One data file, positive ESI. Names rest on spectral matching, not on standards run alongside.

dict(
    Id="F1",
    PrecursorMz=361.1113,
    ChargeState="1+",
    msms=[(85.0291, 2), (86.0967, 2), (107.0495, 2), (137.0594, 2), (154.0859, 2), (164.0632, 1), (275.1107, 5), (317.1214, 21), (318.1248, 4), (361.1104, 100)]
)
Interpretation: C13H22NaO10+; most likely C13H22O10 as [M+Na]+. No structure assigned. Estimated probability 0.98. Eluted at 4.6 min.
Peak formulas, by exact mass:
361.1104: C13H22NaO10+ precursor
317.1214: C12H22NaO8+
275.1107: C10H20NaO7+
137.0594: C8H9O2+
107.0495: C7H7O+
85.0291: C4H5O2+

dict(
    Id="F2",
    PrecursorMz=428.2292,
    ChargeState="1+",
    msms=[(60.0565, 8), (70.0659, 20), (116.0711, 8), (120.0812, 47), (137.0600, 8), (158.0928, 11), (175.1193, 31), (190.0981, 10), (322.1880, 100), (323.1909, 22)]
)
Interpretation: C22H30N5O4+; most likely C22H29N5O4 as [M+H]+. No structure assigned. Class: Carboxylic acids and derivatives. Estimated probability 0.97. Eluted at 4.6 min.
Peak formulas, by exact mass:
322.1880: C15H24N5O3+
190.0981: C10H12N3O+
175.1193: C6H15N4O2+
158.0928: C6H12N3O2+
137.0600: C8H9O2+
120.0812: C8H10N+
116.0711: C5H10NO2+
70.0659: C4H8N+
Chance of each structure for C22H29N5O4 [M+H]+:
NC(N)=NCCCC(NC(=O)C(Cc1ccccc1)NCc1ccccc1O)C(=O)O (in silico) (0.12)
other (0.88)

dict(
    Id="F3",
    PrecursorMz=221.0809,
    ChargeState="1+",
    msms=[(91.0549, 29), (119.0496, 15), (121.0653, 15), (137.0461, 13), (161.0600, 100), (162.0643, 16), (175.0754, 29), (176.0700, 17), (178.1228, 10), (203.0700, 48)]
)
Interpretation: Ion formula C12H13O4+; adduct and structure open. Estimated probability 1.00. Eluted at 4.6 min.
Peak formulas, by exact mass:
175.0754: C11H11O2+
161.0600: C10H9O2+
121.0653: C8H9O+
119.0496: C8H7O+
91.0549: C7H7+

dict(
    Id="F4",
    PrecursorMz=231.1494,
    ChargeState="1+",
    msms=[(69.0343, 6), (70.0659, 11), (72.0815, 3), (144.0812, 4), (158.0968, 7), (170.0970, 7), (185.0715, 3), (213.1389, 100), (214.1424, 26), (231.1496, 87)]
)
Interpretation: C14H19N2O+; most likely C14H18N2O as [M+H]+. No structure assigned. Class: Indoles and derivatives. Estimated probability 0.99. Eluted at 4.6 min.
Peak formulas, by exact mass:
231.1496: C14H19N2O+ precursor
213.1389: C14H17N2+
170.0970: C12H12N+
158.0968: C11H12N+
70.0659: C4H8N+
69.0343: C4H5O+

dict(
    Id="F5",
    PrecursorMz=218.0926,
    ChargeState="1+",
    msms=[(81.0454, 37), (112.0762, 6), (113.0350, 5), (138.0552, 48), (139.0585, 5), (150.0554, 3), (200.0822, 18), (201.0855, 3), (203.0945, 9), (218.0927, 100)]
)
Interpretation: C11H12N3O2+; most likely C11H11N3O2 as [M+H]+. No structure assigned. Estimated probability 0.99. Eluted at 4.6 min.
Peak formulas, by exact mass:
218.0927: C11H12N3O2+ precursor
200.0822: C11H10N3O+
150.0554: C8H8NO2+
138.0552: C7H8NO2+
113.0350: C4H5N2O2+
81.0454: C4H5N2+

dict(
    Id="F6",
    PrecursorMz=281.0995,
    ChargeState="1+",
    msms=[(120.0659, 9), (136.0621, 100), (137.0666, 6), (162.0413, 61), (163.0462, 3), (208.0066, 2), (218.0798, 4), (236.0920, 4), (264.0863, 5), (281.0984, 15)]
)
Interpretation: C10H13N6O4+; most likely C10H12N6O4 as [M+H]+. No structure assigned. Estimated probability 0.98. Eluted at 4.6 min.
Peak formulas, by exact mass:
281.0984: C10H13N6O4+ precursor
162.0413: C6H4N5O+
136.0621: C5H6N5+
120.0659: C4H10NO3+
Chance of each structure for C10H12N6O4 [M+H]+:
3-hydroxy-2-(7H-purin-6-ylcarbamoylamino)butanoic acid, CC(O)C(NC(=O)Nc1ncnc2nc[nH]c12)C(=O)O (0.61)
other (0.39)

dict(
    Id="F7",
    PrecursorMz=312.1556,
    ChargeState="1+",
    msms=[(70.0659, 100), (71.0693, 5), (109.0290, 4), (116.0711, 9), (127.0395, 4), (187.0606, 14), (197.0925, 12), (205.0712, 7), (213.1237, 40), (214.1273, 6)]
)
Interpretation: C14H22N3O5+; most likely C14H21N3O5 as [M+H]+. No structure assigned. Class: Polypeptides. Estimated probability 0.96. Eluted at 4.6 min.
Peak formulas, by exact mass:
213.1237: C10H17N2O3+
197.0925: C9H13N2O3+
187.0606: C8H11O5+
127.0395: C6H7O3+
116.0711: C5H10NO2+
109.0290: C6H5O2+
70.0659: C4H8N+
Chance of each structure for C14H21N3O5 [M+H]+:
CC(=O)NCC(=O)N1CCCC1C(=O)N1CCCC1C(=O)O (in silico) (0.20)
other (0.80)

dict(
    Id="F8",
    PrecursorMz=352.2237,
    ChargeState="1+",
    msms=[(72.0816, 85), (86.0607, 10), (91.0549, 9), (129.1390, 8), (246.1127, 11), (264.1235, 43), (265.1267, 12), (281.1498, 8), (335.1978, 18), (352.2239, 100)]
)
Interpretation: C18H30N3O4+; most likely C18H29N3O4 as [M+H]+. No structure assigned. Estimated probability 0.99. Eluted at 4.6 min.
Peak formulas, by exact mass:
352.2239: C18H30N3O4+ precursor
335.1978: C18H27N2O4+
281.1498: C14H21N2O4+
264.1235: C14H18NO4+
129.1390: C7H17N2+
91.0549: C7H7+
86.0607: C4H8NO+
72.0816: C4H10N+

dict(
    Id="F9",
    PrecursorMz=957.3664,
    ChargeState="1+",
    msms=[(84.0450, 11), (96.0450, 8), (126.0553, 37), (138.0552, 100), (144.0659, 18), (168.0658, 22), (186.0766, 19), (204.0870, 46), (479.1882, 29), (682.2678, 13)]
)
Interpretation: Ion formula C38H61N4O24+; adduct and structure open. Class: Organooxygen compounds. Estimated probability 0.90. Eluted at 4.6 min.
Peak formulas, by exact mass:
682.2678: C27H44N3O17+
204.0870: C8H14NO5+
186.0766: C8H12NO4+
168.0658: C8H10NO3+
144.0659: C6H10NO3+
138.0552: C7H8NO2+
126.0553: C6H8NO2+
96.0450: C5H6NO+
84.0450: C4H6NO+
Chance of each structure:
CC(=O)NC1C(OC2C(CO)OC(OC3C(CO)OC(OC4C5COC(O5)C(NC(C)=O)C4OC(C)C(=O)O)C(NC(C)=O)C3O)C(NC(C)=O)C2OC(C)C(=O)O)OC(CO)C(O)C1O as [M+H]+ (0.27)
opyranose, CC(=O)NC1C(OC2C(CO)OC(OC3C(CO)OC(OC4C(CO)OC(O)C(NC(C)=O)C4OC(C)C(=O)O)C(NC(C)=O)C3O)C(NC(C)=O)C2OC(C)C(=O)O)OC(CO)C(O)C1O as [M+H-H2O]+ (0.11)
CC(=O)NC1C(O)OC(CO)C(OC2OC(CO)C(OC3OC(CO)C(OC4OC(CO)C(O)C(OC(C)C(=O)O)C4NC(C)=O)C(O)C3NC(C)=O)C(OC(C)C(=O)O)C2NC(C)=O)C1O as [M+H-H2O]+ (0.08)
other (0.54)

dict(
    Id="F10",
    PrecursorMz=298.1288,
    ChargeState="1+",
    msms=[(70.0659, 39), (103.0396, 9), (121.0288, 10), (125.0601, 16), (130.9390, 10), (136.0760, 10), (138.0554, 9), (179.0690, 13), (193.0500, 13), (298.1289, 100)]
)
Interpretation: Ion formula C14H20NO6+; adduct and structure open. Estimated probability 0.94. Eluted at 4.6 min.
Peak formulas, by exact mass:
298.1289: C14H20NO6+ precursor
193.0500: C10H9O4+
138.0554: C7H8NO2+
136.0760: C8H10NO+
125.0601: C7H9O2+
121.0288: C7H5O2+
103.0396: C4H7O3+
70.0659: C4H8N+

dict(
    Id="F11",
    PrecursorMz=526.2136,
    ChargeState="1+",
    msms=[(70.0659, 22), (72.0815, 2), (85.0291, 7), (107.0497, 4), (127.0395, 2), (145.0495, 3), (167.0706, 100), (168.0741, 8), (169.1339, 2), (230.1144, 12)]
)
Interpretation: Ion formula C21H36NO14+; adduct and structure open. Estimated probability 1.00. Eluted at 4.7 min.
Peak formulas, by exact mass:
167.0706: C9H11O3+
85.0291: C4H5O2+

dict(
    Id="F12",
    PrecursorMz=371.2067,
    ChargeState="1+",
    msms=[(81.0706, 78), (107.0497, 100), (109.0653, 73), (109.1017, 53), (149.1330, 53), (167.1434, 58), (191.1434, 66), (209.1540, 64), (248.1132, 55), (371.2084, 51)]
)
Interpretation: Ion formula C19H31O7+; adduct and structure open. Estimated probability 1.00. Eluted at 4.7 min.
Peak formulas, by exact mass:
371.2084: C19H31O7+ precursor
209.1540: C13H21O2+
191.1434: C13H19O+
167.1434: C11H19O+
149.1330: C11H17+
109.1017: C8H13+
109.0653: C7H9O+
107.0497: C7H7O+
81.0706: C6H9+

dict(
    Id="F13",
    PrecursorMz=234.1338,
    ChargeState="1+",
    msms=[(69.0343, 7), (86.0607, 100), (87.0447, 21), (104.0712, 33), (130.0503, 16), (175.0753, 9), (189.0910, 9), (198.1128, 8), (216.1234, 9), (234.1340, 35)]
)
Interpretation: [M+H]+ of Hopantenic acid (C10H19NO5); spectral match. CC(C)(CO)C(O)C(=O)NCCCC(=O)O. Compound class: Organic acids and derivatives > Carboxylic acids and derivatives. Eluted at 4.7 min.
Peak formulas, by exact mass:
234.1340: C10H20NO5+ precursor
216.1234: C10H18NO4+
198.1128: C10H16NO3+
130.0503: C5H8NO3+
104.0712: C4H10NO2+
87.0447: C4H7O2+
86.0607: C4H8NO+
69.0343: C4H5O+

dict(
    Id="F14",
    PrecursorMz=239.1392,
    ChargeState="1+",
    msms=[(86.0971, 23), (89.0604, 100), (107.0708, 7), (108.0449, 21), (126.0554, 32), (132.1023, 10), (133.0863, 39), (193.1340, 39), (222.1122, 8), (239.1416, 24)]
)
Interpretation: Ion formula C12H19N2O3+; adduct and structure open. Class: Carboxylic acids and derivatives. Estimated probability 0.99. Eluted at 4.7 min.
Peak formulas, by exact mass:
239.1416: C12H19N2O3+ precursor
193.1340: C11H17N2O+
132.1023: C6H14NO2+
126.0554: C6H8NO2+
108.0449: C6H6NO+
107.0708: C4H11O3+
86.0971: C5H12N+

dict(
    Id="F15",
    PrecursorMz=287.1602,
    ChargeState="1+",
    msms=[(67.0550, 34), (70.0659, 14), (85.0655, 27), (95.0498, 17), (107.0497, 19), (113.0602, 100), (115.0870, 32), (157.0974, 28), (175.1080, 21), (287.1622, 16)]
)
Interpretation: C13H23N2O5+; most likely C13H22N2O5 as [M+H]+. No structure assigned. Class: Carboxylic acids and derivatives. Estimated probability 1.00. Eluted at 4.8 min.
Peak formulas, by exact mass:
287.1622: C13H23N2O5+ precursor
175.1080: C7H15N2O3+
157.0974: C7H13N2O2+
115.0870: C5H11N2O+
113.0602: C6H9O2+
107.0497: C7H7O+
95.0498: C6H7O+
85.0655: C5H9O+
70.0659: C4H8N+
67.0550: C5H7+
Chance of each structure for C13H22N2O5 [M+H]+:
CC(=O)NC(CCCNC(=O)C=C(C)CCO)C(=O)O (in silico) (0.07)
CC(=O)NC(C=O)CCCN(O)C(=O)C=C(C)CCO (in silico) (0.03)
other (0.90)

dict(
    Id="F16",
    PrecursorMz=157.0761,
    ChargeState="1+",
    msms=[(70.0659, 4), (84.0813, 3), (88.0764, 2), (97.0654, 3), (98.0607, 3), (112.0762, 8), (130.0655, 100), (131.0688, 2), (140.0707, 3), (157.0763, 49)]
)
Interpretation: C10H9N2+; most likely C10H8N2 as [M+H]+. No structure assigned. Estimated probability 0.97. Eluted at 4.8 min.
Peak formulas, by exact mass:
157.0763: C10H9N2+ precursor
130.0655: C9H8N+

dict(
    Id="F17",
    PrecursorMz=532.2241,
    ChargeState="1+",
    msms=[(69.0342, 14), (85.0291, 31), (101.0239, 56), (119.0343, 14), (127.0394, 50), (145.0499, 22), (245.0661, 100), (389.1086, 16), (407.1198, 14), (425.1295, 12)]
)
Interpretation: C20H38NO15+; most likely C20H34O15 as [M+NH4]+. No structure assigned. Estimated probability 0.99. Eluted at 4.8 min.
Peak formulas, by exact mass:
245.0661: C10H13O7+
145.0499: C6H9O4+
127.0394: C6H7O3+
119.0343: C4H7O4+
101.0239: C4H5O3+
85.0291: C4H5O2+
69.0342: C4H5O+

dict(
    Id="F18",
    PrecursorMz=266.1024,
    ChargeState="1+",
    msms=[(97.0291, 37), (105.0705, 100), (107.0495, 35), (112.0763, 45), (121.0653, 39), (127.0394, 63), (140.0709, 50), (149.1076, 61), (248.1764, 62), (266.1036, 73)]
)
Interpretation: Ion formula C13H16NO5+; adduct and structure open. Estimated probability 0.95. Eluted at 4.8 min.
Peak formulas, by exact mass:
266.1036: C13H16NO5+ precursor
140.0709: C7H10NO2+
127.0394: C6H7O3+
121.0653: C8H9O+
112.0763: C6H10NO+
107.0495: C7H7O+
105.0705: C8H9+
97.0291: C5H5O2+

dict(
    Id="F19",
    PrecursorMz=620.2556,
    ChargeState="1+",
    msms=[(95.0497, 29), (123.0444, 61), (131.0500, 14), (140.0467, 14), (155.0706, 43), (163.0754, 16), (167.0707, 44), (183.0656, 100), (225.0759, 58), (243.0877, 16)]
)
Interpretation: C27H42NO15+; most likely C27H38O15 as [M+NH4]+. No structure assigned. Estimated probability 1.00. Eluted at 4.8 min.
Peak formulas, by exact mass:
243.0877: C11H15O6+
225.0759: C11H13O5+
183.0656: C9H11O4+
167.0707: C9H11O3+
163.0754: C10H11O2+
155.0706: C8H11O3+
140.0467: C7H8O3+•
131.0500: C9H7O+
123.0444: C7H7O2+
95.0497: C6H7O+
Chance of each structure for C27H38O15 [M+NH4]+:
COc1cc(C(O)C(CO)Oc2c(OC)cc(C(O)C(O)CO)cc2OC)ccc1OC1OC(CO)C(O)C(O)C1O (in silico) (0.09)
COc1cc(C(OC2OC(CO)C(O)C(O)C2O)C(CO)Oc2c(OC)cc(C(O)C(O)CO)cc2OC)ccc1O (in silico) (0.05)
other (0.86)

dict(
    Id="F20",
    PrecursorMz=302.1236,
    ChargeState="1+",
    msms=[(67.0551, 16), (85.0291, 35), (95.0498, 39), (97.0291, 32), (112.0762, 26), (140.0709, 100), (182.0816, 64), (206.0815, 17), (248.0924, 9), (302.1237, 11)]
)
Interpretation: Ion formula C13H20NO7+; adduct and structure open. Estimated probability 1.00. Eluted at 4.8 min.
Peak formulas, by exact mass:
302.1237: C13H20NO7+ precursor
248.0924: C13H14NO4+
206.0815: C11H12NO3+
182.0816: C9H12NO3+
140.0709: C7H10NO2+
112.0762: C6H10NO+
97.0291: C5H5O2+
95.0498: C6H7O+
85.0291: C4H5O2+
67.0551: C5H7+

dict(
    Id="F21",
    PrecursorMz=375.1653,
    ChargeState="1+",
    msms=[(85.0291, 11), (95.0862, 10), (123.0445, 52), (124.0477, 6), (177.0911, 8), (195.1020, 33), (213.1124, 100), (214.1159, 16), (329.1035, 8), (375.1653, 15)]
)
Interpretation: C17H27O9+; most likely C17H26O9 as [M+H]+. No structure assigned. Estimated probability 0.96. Eluted at 4.8 min.
Peak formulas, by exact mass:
375.1653: C17H27O9+ precursor
213.1124: C11H17O4+
195.1020: C11H15O3+
177.0911: C11H13O2+
123.0445: C7H7O2+
95.0862: C7H11+
85.0291: C4H5O2+

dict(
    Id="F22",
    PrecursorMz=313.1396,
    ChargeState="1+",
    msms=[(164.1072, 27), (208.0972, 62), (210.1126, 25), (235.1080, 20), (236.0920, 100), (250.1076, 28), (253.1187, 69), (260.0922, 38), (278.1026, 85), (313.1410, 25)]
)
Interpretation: Ion formula C14H21N2O6+; adduct and structure open. Class: Carboxylic acids and derivatives. Estimated probability 0.99. Eluted at 4.9 min.
Peak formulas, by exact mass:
313.1410: C14H21N2O6+ precursor
278.1026: C14H16NO5+
260.0922: C14H14NO4+
253.1187: C12H17N2O4+
250.1076: C13H16NO4+
236.0920: C12H14NO4+
235.1080: C12H15N2O3+
210.1126: C11H16NO3+
208.0972: C11H14NO3+
164.1072: C10H14NO+

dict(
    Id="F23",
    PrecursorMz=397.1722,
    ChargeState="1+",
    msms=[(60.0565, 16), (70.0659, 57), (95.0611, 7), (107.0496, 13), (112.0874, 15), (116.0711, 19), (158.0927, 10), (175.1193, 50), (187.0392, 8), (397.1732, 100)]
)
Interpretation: C17H25N4O7+; most likely C17H24N4O7 as [M+H]+. No structure assigned. Class: Carboxylic acids and derivatives. Estimated probability 0.98. Eluted at 4.9 min.
Peak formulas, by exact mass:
397.1732: C17H25N4O7+ precursor
187.0392: C11H7O3+
175.1193: C6H15N4O2+
158.0927: C6H12N3O2+
116.0711: C5H10NO2+
112.0874: C5H10N3+
107.0496: C7H7O+
95.0611: C5H7N2+
70.0659: C4H8N+
Chance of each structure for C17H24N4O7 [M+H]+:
N=C(N)NCCCC(NC(=O)C(O)(CC(=O)O)Cc1ccc(O)cc1)C(=O)O (in silico) (0.18)
other (0.82)

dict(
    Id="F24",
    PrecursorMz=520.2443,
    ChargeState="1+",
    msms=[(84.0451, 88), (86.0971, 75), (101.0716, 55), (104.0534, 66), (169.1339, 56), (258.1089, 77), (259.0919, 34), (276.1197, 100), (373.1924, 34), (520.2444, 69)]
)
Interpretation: C21H38N5O8S+; most likely C21H37N5O8S as [M+H]+. No structure assigned. Class: Polypeptides. Estimated probability 1.00. Eluted at 4.9 min.
Peak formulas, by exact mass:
520.2444: C21H38N5O8S+ precursor
373.1924: C16H29N4O4S+
276.1197: C10H18N3O6+
259.0919: C14H15N2OS+
258.1089: C10H16N3O5+
169.1339: C9H17N2O+
104.0534: C4H10NS+
101.0716: C4H9N2O+
86.0971: C5H12N+
84.0451: C4H6NO+
Chance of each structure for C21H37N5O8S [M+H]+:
CCC(C)C(N)C(=O)NC(CCSC)C(=O)NC(CCC(N)=O)C(=O)NC(CCC(=O)O)C(=O)O (in silico) (0.13)
other (0.87)

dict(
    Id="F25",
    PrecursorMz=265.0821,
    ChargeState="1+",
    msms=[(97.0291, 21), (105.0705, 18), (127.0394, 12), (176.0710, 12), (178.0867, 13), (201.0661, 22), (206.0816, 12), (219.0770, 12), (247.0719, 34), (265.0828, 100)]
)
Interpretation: Ion formula C12H13N2O5+; adduct and structure open. Estimated probability 0.99. Eluted at 4.9 min.
Peak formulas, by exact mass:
265.0828: C12H13N2O5+ precursor
247.0719: C12H11N2O4+
219.0770: C11H11N2O3+
206.0816: C11H12NO3+
201.0661: C11H9N2O2+
178.0867: C10H12NO2+
176.0710: C10H10NO2+
127.0394: C6H7O3+
105.0705: C8H9+
97.0291: C5H5O2+

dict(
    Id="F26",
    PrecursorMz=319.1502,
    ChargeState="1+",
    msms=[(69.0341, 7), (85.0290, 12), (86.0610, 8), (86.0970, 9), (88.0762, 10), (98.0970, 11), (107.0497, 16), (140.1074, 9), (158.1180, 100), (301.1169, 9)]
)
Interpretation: Best ion formula, uncertain: C13H23N2O7+. Estimated probability 0.77. Eluted at 4.9 min.
Peak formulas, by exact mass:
158.1180: C8H16NO2+
140.1074: C8H14NO+
107.0497: C7H7O+
98.0970: C6H12N+
88.0762: C4H10NO+
86.0970: C5H12N+
86.0610: C4H8NO+
85.0290: C4H5O2+
69.0341: C4H5O+

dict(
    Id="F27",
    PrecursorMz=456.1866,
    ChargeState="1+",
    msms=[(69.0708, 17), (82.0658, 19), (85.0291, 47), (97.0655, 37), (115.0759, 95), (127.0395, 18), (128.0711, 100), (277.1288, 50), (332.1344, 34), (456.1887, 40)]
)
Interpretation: Best ion formula, uncertain: C21H30NO10+. This ion alone may not settle the call. Estimated probability 0.68. Eluted at 4.9 min.
Peak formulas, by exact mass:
456.1887: C21H30NO10+ precursor
332.1344: C14H22NO8+
277.1288: C12H21O7+
128.0711: C6H10NO2+
127.0395: C6H7O3+
115.0759: C6H11O2+
97.0655: C6H9O+
85.0291: C4H5O2+
82.0658: C5H8N+
69.0708: C5H9+

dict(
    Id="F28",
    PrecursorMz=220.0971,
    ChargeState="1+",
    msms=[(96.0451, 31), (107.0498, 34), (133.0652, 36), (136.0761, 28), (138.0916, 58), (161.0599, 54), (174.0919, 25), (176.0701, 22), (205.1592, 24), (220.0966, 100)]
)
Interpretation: Ion formula C12H14NO3+; adduct and structure open. Estimated probability 0.99. Eluted at 4.9 min.
Peak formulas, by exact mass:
220.0966: C12H14NO3+ precursor
174.0919: C11H12NO+
161.0599: C10H9O2+
138.0916: C8H12NO+
136.0761: C8H10NO+
133.0652: C9H9O+
107.0498: C7H7O+
96.0451: C5H6NO+

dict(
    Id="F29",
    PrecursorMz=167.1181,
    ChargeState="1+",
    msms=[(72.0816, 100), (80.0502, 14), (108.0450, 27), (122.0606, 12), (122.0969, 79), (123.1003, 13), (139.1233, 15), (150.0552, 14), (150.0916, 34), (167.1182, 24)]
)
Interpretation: C9H15N2O+; most likely C9H14N2O as [M+H]+. No structure assigned. Estimated probability 0.78. Eluted at 4.9 min.
Peak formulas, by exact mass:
167.1182: C9H15N2O+ precursor
150.0916: C9H12NO+
139.1233: C8H15N2+
122.0969: C8H12N+
122.0606: C7H8NO+
108.0450: C6H6NO+
80.0502: C5H6N+
72.0816: C4H10N+

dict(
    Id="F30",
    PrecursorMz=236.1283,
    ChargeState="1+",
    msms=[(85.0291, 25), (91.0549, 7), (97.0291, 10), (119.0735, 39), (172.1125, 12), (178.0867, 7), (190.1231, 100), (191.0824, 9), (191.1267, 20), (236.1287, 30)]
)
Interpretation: C13H18NO3+; most likely C13H17NO3 as [M+H]+. No structure assigned. Class: Carboxylic acids and derivatives. Estimated probability 0.97. Eluted at 4.9 min.
Peak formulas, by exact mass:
236.1287: C13H18NO3+ precursor
190.1231: C12H16NO+
178.0867: C10H12NO2+
172.1125: C12H14N+
119.0735: C8H9N+•
97.0291: C5H5O2+
91.0549: C7H7+
85.0291: C4H5O2+

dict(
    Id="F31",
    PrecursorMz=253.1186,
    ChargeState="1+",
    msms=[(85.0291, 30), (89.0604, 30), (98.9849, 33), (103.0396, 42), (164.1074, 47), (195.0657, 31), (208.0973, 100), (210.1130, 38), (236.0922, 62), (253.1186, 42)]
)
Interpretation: Ion formula C12H17N2O4+; adduct and structure open. Estimated probability 0.99. Eluted at 4.9 min.
Peak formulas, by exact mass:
253.1186: C12H17N2O4+ precursor
236.0922: C12H14NO4+
210.1130: C11H16NO3+
208.0973: C11H14NO3+
195.0657: C10H11O4+
164.1074: C10H14NO+
103.0396: C4H7O3+
89.0604: C4H9O2+
85.0291: C4H5O2+

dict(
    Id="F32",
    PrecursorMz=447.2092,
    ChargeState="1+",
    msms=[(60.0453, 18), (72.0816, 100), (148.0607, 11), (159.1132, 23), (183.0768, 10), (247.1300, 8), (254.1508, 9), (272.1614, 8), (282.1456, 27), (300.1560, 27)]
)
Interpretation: C18H31N4O9+; most likely C18H30N4O9 as [M+H]+. No structure assigned. Class: Carboxylic acids and derivatives. Estimated probability 1.00. Eluted at 4.9 min.
Peak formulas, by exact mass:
300.1560: C13H22N3O5+
282.1456: C13H20N3O4+
272.1614: C12H22N3O4+
254.1508: C12H20N3O3+
247.1300: C10H19N2O5+
183.0768: C8H11N2O3+
159.1132: C7H15N2O2+
148.0607: C5H10NO4+
72.0816: C4H10N+
60.0453: C2H6NO+
Chance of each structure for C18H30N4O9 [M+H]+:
CC(=O)NC(C)C(=O)NC(CO)C(=O)NC(C(=O)NC(CCC(=O)O)C(=O)O)C(C)C (in silico) (0.14)
other (0.86)

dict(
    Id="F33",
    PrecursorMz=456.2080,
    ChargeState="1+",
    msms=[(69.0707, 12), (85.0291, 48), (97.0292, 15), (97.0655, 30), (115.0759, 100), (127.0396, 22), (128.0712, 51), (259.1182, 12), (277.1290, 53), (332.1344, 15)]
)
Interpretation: Ion formula C18H34NO12+; adduct and structure open. Estimated probability 0.99. Eluted at 4.9 min.
Peak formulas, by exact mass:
277.1290: C12H21O7+
259.1182: C12H19O6+
127.0396: C6H7O3+
115.0759: C6H11O2+
97.0655: C6H9O+
97.0292: C5H5O2+
85.0291: C4H5O2+
69.0707: C5H9+

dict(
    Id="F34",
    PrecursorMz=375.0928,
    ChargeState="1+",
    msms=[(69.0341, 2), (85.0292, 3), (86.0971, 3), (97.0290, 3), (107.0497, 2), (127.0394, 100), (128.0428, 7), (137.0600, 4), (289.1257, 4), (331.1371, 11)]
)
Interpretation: C15H19O11+; most likely C15H18O11 as [M+H]+. No structure assigned. Estimated probability 0.95. Eluted at 5.0 min.
Peak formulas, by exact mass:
127.0394: C6H7O3+
Chance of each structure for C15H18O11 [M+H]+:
Cc1occc(=O)c1OC1OC(COC(=O)CC(=O)O)C(O)C(O)C1O (in silico) (0.20)
other (0.80)

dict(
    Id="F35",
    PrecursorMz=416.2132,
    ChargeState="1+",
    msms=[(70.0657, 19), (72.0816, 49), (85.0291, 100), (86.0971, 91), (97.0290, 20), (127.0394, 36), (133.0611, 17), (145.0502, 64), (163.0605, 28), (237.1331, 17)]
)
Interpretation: Ion formula C16H34NO11+; adduct and structure open. Estimated probability 0.99. Eluted at 5.0 min.
Peak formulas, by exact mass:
163.0605: C6H11O5+
145.0502: C6H9O4+
127.0394: C6H7O3+
97.0290: C5H5O2+
85.0291: C4H5O2+

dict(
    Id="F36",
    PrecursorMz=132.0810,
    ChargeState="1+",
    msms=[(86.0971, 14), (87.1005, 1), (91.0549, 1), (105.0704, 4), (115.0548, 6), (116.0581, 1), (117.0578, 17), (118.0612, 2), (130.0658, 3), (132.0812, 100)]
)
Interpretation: Ion formula C9H10N+; adduct and structure open. Class: Indoles and derivatives. Estimated probability 1.00. Eluted at 5.0 min.
Peak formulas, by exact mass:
132.0812: C9H10N+ precursor
117.0578: C8H7N+•
115.0548: C9H7+
105.0704: C8H9+
91.0549: C7H7+

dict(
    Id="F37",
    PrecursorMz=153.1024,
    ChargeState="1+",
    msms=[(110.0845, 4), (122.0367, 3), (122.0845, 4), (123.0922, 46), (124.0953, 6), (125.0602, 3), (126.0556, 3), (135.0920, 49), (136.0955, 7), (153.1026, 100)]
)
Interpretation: Ion formula C8H13N2O+; adduct and structure open. Estimated probability 1.00. Eluted at 5.0 min.
Peak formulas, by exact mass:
153.1026: C8H13N2O+ precursor
135.0920: C8H11N2+
123.0922: C7H11N2+

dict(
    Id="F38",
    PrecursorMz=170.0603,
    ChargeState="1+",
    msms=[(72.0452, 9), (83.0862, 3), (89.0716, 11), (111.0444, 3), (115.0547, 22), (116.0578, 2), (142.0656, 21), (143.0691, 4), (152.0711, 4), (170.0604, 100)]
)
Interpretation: Ion formula C11H8NO+; adduct and structure open. Estimated probability 0.98. Eluted at 5.0 min.
Peak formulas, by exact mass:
170.0604: C11H8NO+ precursor
142.0656: C10H8N+
115.0547: C9H7+
Chance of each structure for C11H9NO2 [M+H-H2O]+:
Indoleacrylic acid, O=C(O)C=Cc1c[nH]c2ccccc12 (0.48)
3-amino-2-naphthoic acid, Nc1cc2ccccc2cc1C(=O)O (0.09)
other (0.43)

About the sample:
Sample origin: Cyrtopodium glutiniferum
Mass spectrometer: Q Exactive Plus
Preparation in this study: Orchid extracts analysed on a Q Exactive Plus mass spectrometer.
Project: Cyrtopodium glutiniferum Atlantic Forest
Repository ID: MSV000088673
